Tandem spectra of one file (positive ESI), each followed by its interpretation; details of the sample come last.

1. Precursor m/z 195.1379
{"mz_values": [79.0545, 81.0701, 83.0857, 91.0543, 93.0700, 95.0856, 97.0649, 107.0856, 117.0701, 121.1011, 131.0856, 133.1012, 135.1169, 136.0475, 149.1327, 159.1169, 177.1275, 195.1383], "intensity_values": [32, 100, 17, 29, 68, 33, 12, 36, 15, 15, 14, 43, 39, 14, 35, 28, 18, 36], "ann": ["C6H7+ (C6H12O2 lost)", "C6H9+ (C6H10O2 lost)", "C6H11+ (C6H8O2 lost)", "C7H7+ (C5H12O2 lost)", "C7H9+ (C5H10O2 lost)", "C7H11+ (C5H8O2 lost)", "C6H9O+ (C6H10O lost)", "C8H11+ (C4H8O2 lost)", "C9H9+ (C3H10O2 lost)", "C9H13+ (C3H6O2 lost)", "C10H11+ (C2H8O2 lost)", "C10H13+ (C2H6O2 lost)", "C10H15+ (C2H4O2 lost)", "", "C11H17+ (CH2O2 lost)", "C12H15+ (2 H2O lost)", "C12H17O+ (H2O lost)", "C12H19O2+ (precursor)"]}
The ion is C12H19O2+. (p = 1.00). Retention time: 3.6 min.

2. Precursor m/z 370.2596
{"mz_values": [79.0544, 81.0702, 91.0543, 93.0700, 95.0856, 105.0699, 107.0856, 117.0700, 119.0857, 129.0700, 131.0856, 133.1012, 139.0753, 143.0856, 145.1013, 161.0962, 179.1067, 299.2022], "intensity_values": [40, 34, 79, 50, 28, 50, 28, 60, 60, 27, 49, 100, 43, 43, 33, 91, 37, 31], "ann": ["C6H7+", "C6H9+", "C7H7+", "C7H9+", "C7H11+", "C8H9+", "C8H11+", "C9H9+", "C9H11+", "C10H9+", "C10H11+", "C10H13+", "C8H11O2+", "C11H11+", "C11H13+", "C11H13O+", "C11H15O2+ (C9H21NO3 lost)", "C20H27O2+ (H9NO3 lost)"]}
Likely formula C20H32O5 ([M+NH4]+, ion C20H36NO5+). (p = 0.96). Retention time: 3.7 min.

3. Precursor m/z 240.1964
{"mz_values": [81.0701, 84.0500, 88.0396, 95.0858, 97.1016, 141.1201, 170.0901, 177.1638, 194.1905, 196.2062, 240.1962], "intensity_values": [10, 5, 6, 15, 7, 6, 6, 8, 100, 20, 92], "ann": ["C6H9+ (C8H17NO2 lost)", "", "C3H6NO2+ (C11H20 lost)", "C7H11+ (C7H15NO2 lost)", "C7H13+ (C7H13NO2 lost)", "", "", "C13H21+ (CH5NO2 lost)", "C13H24N+ (CH2O2 lost)", "C13H26N+ (CO2 lost)", "C14H26NO2+ (precursor)"]}
The ion is C14H26NO2+. Class: Carboxylic acids and derivatives. (p = 0.99). Retention time: 3.7 min.

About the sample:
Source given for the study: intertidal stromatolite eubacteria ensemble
Acquired on: Q Exactive
Preparation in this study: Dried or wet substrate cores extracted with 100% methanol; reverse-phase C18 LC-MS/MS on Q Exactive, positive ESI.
Setting: Middle of pool
Method: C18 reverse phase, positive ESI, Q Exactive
Material: stromatolite substrate core
Time: day 2
Extract: methanol (100%)
Core depth: bottom
Study: South African (Nov 2018) and San Diego (Jan 2019) stromatolites tissue/substrate only ESI+
